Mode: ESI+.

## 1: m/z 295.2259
277.2154 : 79 "C18H29O2+"
179.1424 : 36 "C12H19O+"
161.1318 : 42 "C12H17+"
157.0491 : 88
151.1112 : 83 "C10H15O+"
147.1164 : 48 "C11H15+"
135.1166 : 37 "C10H15+"
133.1009 : 72 "C10H13+"
121.1010 : 45 "C9H13+"
119.0858 : 33 "C9H11+"
109.1012 : 46 "C8H13+"
109.0648 : 30 "C7H9O+"
107.0856 : 67 "C8H11+"
105.0700 : 49 "C8H9+"
95.0858 : 56 "C7H11+"
95.0494 : 81 "C6H7O+"
93.0702 : 100 "C7H9+"
91.0545 : 41 "C7H7+"
81.0703 : 95 "C6H9+"
79.0547 : 70 "C6H7+"
69.0705 : 43 "C5H9+"
67.0548 : 78 "C5H7+"
Annotation?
C18H31O3+; most likely C18H30O3 as [M+H]+. No structure assigned. Class: Fatty Acyls. Estimated probability 0.84. It comes off at 10.1 min.

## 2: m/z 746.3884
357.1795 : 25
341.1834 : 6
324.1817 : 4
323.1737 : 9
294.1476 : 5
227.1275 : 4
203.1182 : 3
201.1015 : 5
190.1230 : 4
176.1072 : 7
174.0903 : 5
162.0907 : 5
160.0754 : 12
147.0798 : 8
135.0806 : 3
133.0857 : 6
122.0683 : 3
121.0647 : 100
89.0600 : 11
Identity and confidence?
No annotation. It comes off at 10.1 min.

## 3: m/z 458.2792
402.2169 : 14 "C25H28N3O2+"
390.2146 : 8
389.2086 : 22 "C24H27N3O2+•"
374.1812 : 5
346.1536 : 18 "C21H20N3O2+"
335.1563 : 15
334.1530 : 100 "C20H20N3O2+"
333.1453 : 19 "C20H19N3O2+•"
322.1532 : 37 "C19H20N3O2+"
321.1452 : 29
320.1372 : 15
319.1297 : 5
318.1228 : 8 "C19H16N3O2+"
306.1599 : 8 "C19H20N3O+"
306.1223 : 5 "C18H16N3O2+"
278.0916 : 7 "C16H12N3O2+"
267.0948 : 7
266.0915 : 66 "C15H12N3O2+"
254.0916 : 21 "C14H12N3O2+"
237.1373 : 5 "C16H17N2+"
187.1112 : 7 "C13H15O+"
69.0705 : 17 "C5H9+"
What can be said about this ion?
C29H36N3O2+; most likely C29H35N3O2 as [M+H]+. No structure assigned. Estimated probability 0.99. It comes off at 10.1 min.
Ranked candidates for C29H35N3O2 [M+H]+: 0.09 C=CC(C)(C)c1[nH]c2c(CC=C(C)C)cc(CC=C(C)C)cc2c1C=c1nc(O)c(=C)[nH]c1=O; 0.03 C=CC(C)(C)c1[nH]c2ccc(CC=C(C)C)c(CC=C(C)C)c2c1C=c1nc(O)c(=C)[nH]c1=O; 0.88 other

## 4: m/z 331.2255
331.2264 : 73 "C21H31O3+ (precursor)"
315.1946 : 44 "C20H27O3+"
285.1852 : 23 "C19H25O2+"
271.2048 : 100 "C19H27O+"
261.1476 : 13 "C16H21O3+"
254.1987 : 12
253.1949 : 82 "C19H25+"
215.1420 : 48 "C15H19O+"
203.1065 : 29 "C13H15O2+"
189.1272 : 31 "C13H17O+"
187.1118 : 40 "C13H15O+"
149.0233 : 25 "C8H5O3+"
147.0804 : 25 "C10H11O+"
123.1168 : 12 "C9H15+"
109.1012 : 13 "C8H13+"
98.9844 : 28
95.0858 : 12 "C7H11+"
95.0338 : 23
91.0544 : 63 "C7H7+"
81.0703 : 13 "C6H9+"
77.0233 : 59 "C2H5O3+"
75.0267 : 39
Annotation?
Composition C21H31O3+; not identified further. Class: Prenol lipids. Estimated probability 1.00. It comes off at 10.1 min.

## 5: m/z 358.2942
323.2573 : 31 "C20H35O3+"
295.2270 : 31 "C18H31O3+"
277.2149 : 100 "C18H29O2+"
249.2210 : 31 "C17H29O+"
241.1940 : 16 "C18H25+"
231.2103 : 27 "C17H27+"
173.1320 : 28 "C13H17+"
161.1322 : 32 "C12H17+"
155.1063 : 66 "C9H15O2+"
149.1319 : 16 "C11H17+"
137.0960 : 18 "C9H13O+"
135.1168 : 28 "C10H15+"
133.1016 : 17 "C10H13+"
121.1012 : 34 "C9H13+"
121.0648 : 16 "C8H9O+"
109.1014 : 81 "C8H13+"
107.0859 : 16 "C8H11+"
95.0858 : 59 "C7H11+"
93.0703 : 34 "C7H9+"
81.0705 : 62 "C6H9+"
69.0705 : 15 "C5H9+"
67.0546 : 54 "C5H7+"
Best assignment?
Ion formula probably C20H40NO4+. Estimated probability 0.72. It comes off at 10.3 min.

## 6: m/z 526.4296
337.2733 : 21
245.1391 : 21 "C12H21O5+"
227.1276 : 25 "C12H19O4+"
213.1124 : 6 "C11H17O4+"
177.1115 : 5
171.1016 : 19 "C9H15O3+"
133.0858 : 38
125.0963 : 16 "C8H13O+"
121.1015 : 5 "C9H13+"
109.1015 : 9 "C8H13+"
107.0858 : 6 "C8H11+"
97.1015 : 9 "C7H13+"
95.0859 : 18 "C7H11+"
93.0700 : 5 "C7H9+"
91.0541 : 5 "C7H7+"
89.0601 : 100
83.0858 : 8 "C6H11+"
81.0702 : 9 "C6H9+"
71.0861 : 7 "C5H11+"
69.0705 : 5 "C5H9+"
67.0547 : 8 "C5H7+"
57.0706 : 22 "C4H9+"
Which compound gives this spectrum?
C27H60NO8+; most likely C27H56O8 as [M+NH4]+. No structure assigned. Class: Organooxygen compounds. Estimated probability 0.90. It comes off at 10.3 min.
Ranked candidates for C27H56O8 [M+NH4]+: 0.30 CCCCCCCCCCCCCOCCOCCOCCOCCOCCOCCOCCO; 0.06 CC(C)CCCCCCCCCCOCCOCCOCCOCCOCCOCCOCCO; 0.64 other

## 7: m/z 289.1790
263.8128 : 5
253.1964 : 6
243.2111 : 9
211.1485 : 7 "C16H19+"
161.1326 : 6 "C12H17+"
161.0604 : 8 "C10H9O2+"
147.0800 : 100 "C10H11O+"
135.1173 : 6 "C10H15+"
125.0960 : 37 "C8H13O+"
121.1017 : 6 "C9H13+"
119.0860 : 6 "C9H11+"
109.1013 : 7 "C8H13+"
107.0858 : 8 "C8H11+"
105.0700 : 5 "C8H9+"
97.1019 : 7 "C7H13+"
95.0857 : 9 "C7H11+"
89.0601 : 6
81.0704 : 13 "C6H9+"
69.0704 : 7 "C5H9+"
68.9398 : 4
57.0705 : 8 "C4H9+"
What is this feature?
Composition C18H25O3+; not identified further. Estimated probability 0.99. It comes off at 10.4 min.

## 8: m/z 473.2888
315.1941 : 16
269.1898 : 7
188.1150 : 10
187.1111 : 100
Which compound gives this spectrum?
Not annotated. It comes off at 10.6 min.

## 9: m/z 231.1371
231.1375 : 55 "C15H19O2+ (precursor)"
176.0784 : 7
175.0749 : 100 "C11H11O2+"
161.0594 : 8 "C10H9O2+"
69.0705 : 20 "C5H9+"
Best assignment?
Composition C15H19O2+; not identified further. Estimated probability 1.00. It comes off at 10.6 min.

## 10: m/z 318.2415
301.2145 : 6 "C20H29O2+"
299.2001 : 5
271.2059 : 17 "C19H27O+"
257.2259 : 6 "C19H29+"
255.2106 : 21 "C19H27+"
254.1987 : 6
253.1951 : 9 "C19H25+"
185.1326 : 7 "C14H17+"
174.1354 : 6
173.1318 : 100 "C13H17+"
171.1172 : 5 "C13H15+"
159.1169 : 20 "C12H15+"
147.1167 : 21 "C11H15+"
135.1161 : 9 "C10H15+"
133.1009 : 40 "C10H13+"
131.0857 : 17 "C10H11+"
121.1009 : 5 "C9H13+"
109.1014 : 24 "C8H13+"
107.0860 : 6 "C8H11+"
97.1019 : 5 "C7H13+"
95.0859 : 15 "C7H11+"
81.0703 : 7 "C6H9+"
Best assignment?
Composition C20H32NO2+; not identified further. Class: Prenol lipids. Estimated probability 1.00. It comes off at 10.6 min.

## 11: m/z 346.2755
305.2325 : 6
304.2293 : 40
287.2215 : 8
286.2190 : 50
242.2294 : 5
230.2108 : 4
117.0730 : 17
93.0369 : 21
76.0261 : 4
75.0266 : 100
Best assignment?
No confident match or formula. It comes off at 10.7 min.

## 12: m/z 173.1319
173.1320 : 100 "C13H17+ (precursor)"
136.9546 : 3
132.9423 : 3
131.0852 : 81 "C10H11+"
128.1434 : 8
100.1125 : 4
Best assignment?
Composition C13H17+; not identified further. Estimated probability 0.98. It comes off at 10.7 min.

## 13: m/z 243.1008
243.1009 : 100 "C15H15O3+ (precursor)"
225.0902 : 61 "C15H13O2+"
216.1089 : 6
215.1061 : 35 "C14H15O2+"
210.0678 : 6
201.0905 : 11 "C13H13O2+"
201.0542 : 58 "C12H9O3+"
199.0748 : 9 "C13H11O2+"
197.0956 : 57 "C14H13O+"
189.0546 : 27 "C11H9O3+"
188.0466 : 77 "C11H8O3+•"
187.0752 : 11 "C12H11O2+"
182.0724 : 10 "C13H10O+•"
179.0855 : 10 "C14H11+"
175.0381 : 48 "C10H7O3+"
173.0602 : 27 "C11H9O2+"
169.1007 : 19 "C13H13+"
161.0598 : 8 "C10H9O2+"
157.0657 : 6 "C11H9O+"
69.0340 : 6 "C4H5O+"
67.0547 : 11 "C5H7+"
55.0549 : 9 "C4H7+"
Which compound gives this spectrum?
Composition C15H15O3+; not identified further. Estimated probability 1.00. It comes off at 10.8 min.

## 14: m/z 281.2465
245.2258 : 40 "C18H29+"
225.0908 : 46
163.1483 : 21 "C12H19+"
161.1320 : 30
150.0264 : 48
149.0231 : 47
147.1164 : 38 "C11H15+"
133.1009 : 38 "C10H13+"
121.1013 : 19 "C9H13+"
119.0855 : 24 "C9H11+"
111.1171 : 20 "C8H15+"
109.1014 : 34 "C8H13+"
107.0859 : 23 "C8H11+"
105.0702 : 17 "C8H9+"
97.1014 : 64 "C7H13+"
95.0859 : 64 "C7H11+"
93.0702 : 23 "C7H9+"
83.0860 : 49 "C6H11+"
81.0703 : 65 "C6H9+"
69.0705 : 100 "C5H9+"
67.0548 : 28 "C5H7+"
55.0549 : 27 "C4H7+"
Annotation?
Composition C18H33O2+; not identified further. Estimated probability 1.00. It comes off at 10.8 min.

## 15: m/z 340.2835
340.2832 : 34 "C20H38NO3+ (precursor)"
322.2745 : 5 "C20H36NO2+"
299.2776 : 12
298.2735 : 100 "C18H36NO2+"
285.1122 : 13
280.2632 : 26 "C18H34NO+"
263.2371 : 12 "C18H31O+"
245.2253 : 3
243.1009 : 20
225.0905 : 18
199.0756 : 4
172.1326 : 4
142.1590 : 14 "C9H20N+"
133.1006 : 7 "C10H13+"
109.1015 : 5 "C8H13+"
97.1018 : 5 "C7H13+"
95.0859 : 12 "C7H11+"
83.0860 : 10 "C6H11+"
81.0703 : 12 "C6H9+"
69.0704 : 13 "C5H9+"
67.0548 : 5 "C5H7+"
60.0451 : 23 "C2H6NO+"
What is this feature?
Composition C20H38NO3+; not identified further. Estimated probability 1.00. It comes off at 10.8 min.

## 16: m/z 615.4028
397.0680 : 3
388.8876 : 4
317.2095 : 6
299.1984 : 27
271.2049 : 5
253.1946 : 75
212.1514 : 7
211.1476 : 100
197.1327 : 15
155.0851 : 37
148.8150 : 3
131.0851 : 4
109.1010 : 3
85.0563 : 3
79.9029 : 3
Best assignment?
No annotation. It comes off at 10.9 min.

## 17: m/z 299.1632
299.1638 : 9 "C19H23O3+ (precursor)"
253.1945 : 33
244.1063 : 16
243.1011 : 100 "C15H15O3+"
225.0906 : 43 "C15H13O2+"
215.1061 : 28 "C14H15O2+"
211.1478 : 14 "C16H19+"
201.0914 : 6 "C13H13O2+"
201.0542 : 12 "C12H9O3+"
199.0752 : 9 "C13H11O2+"
197.0957 : 16 "C14H13O+"
189.0543 : 16 "C11H9O3+"
188.0467 : 9
175.0392 : 6 "C10H7O3+"
173.0592 : 15 "C11H9O2+"
159.1169 : 7 "C12H15+"
155.0858 : 6 "C12H11+"
97.1015 : 5 "C7H13+"
95.0859 : 8 "C7H11+"
81.0705 : 8 "C6H9+"
71.0498 : 5 "C4H7O+"
69.0704 : 11 "C5H9+"
Best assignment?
Composition C19H23O3+; not identified further. Estimated probability 1.00. It comes off at 10.9 min.
Ranked candidates for C19H22O3 [M+H]+: 0.33 Auroglaucin, CC=CC=CC=Cc1c(O)cc(CC=C(C)C)c(O)c1C=O; 0.04 CCCC=C1OC1=Cc1ccc(CC=C(C)C)c(O)c1C=O; 0.63 other

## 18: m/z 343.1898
309.2675 : 7
301.1414 : 26
288.1324 : 12
287.1273 : 100 "C17H19O4+"
245.1164 : 84 "C15H17O3+"
217.0481 : 9
173.1323 : 9 "C13H17+"
161.0592 : 13 "C10H9O2+"
159.1161 : 11 "C12H15+"
133.1012 : 11 "C10H13+"
130.9073 : 6
100.0113 : 5
81.0704 : 8 "C6H9+"
72.9156 : 5
69.0704 : 6 "C5H9+"
Which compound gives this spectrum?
Composition C21H27O4+; not identified further. Estimated probability 0.92. It comes off at 11.0 min.

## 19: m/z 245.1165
245.1160 : 63 "C15H17O3+ (precursor)"
227.1065 : 23 "C15H15O2+"
217.1217 : 5 "C14H17O2+"
212.0833 : 8
203.0703 : 23 "C12H11O3+"
201.0906 : 9 "C13H13O2+"
199.1117 : 7 "C14H15O+"
191.0700 : 16 "C11H11O3+"
190.0604 : 9
189.0909 : 6 "C12H13O2+"
189.0542 : 87 "C11H9O3+"
185.0592 : 7 "C12H9O2+"
177.0544 : 22 "C10H9O3+"
175.0758 : 18 "C11H11O2+"
175.0388 : 37 "C10H7O3+"
163.0751 : 8 "C10H11O2+"
162.0631 : 6
161.0593 : 100 "C10H9O2+"
157.0641 : 6 "C11H9O+"
149.0604 : 6 "C9H9O2+"
133.0644 : 7 "C9H9O+"
69.0705 : 9 "C5H9+"
Best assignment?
Composition C15H17O3+; not identified further. Possibly formed in the source. Estimated probability 1.00. It comes off at 11.1 min.

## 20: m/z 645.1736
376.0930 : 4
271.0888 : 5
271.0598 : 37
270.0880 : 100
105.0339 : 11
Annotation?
No confident match or formula. It comes off at 11.3 min.

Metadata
Listed for the study as a whole: Bacteria, Fungi
Mass spectrometer: Q Exactive Plus
Preparation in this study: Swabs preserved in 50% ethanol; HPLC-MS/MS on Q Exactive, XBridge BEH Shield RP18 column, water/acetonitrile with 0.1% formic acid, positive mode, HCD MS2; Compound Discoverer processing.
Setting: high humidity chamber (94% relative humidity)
Material: building material coupon swab
Dataset: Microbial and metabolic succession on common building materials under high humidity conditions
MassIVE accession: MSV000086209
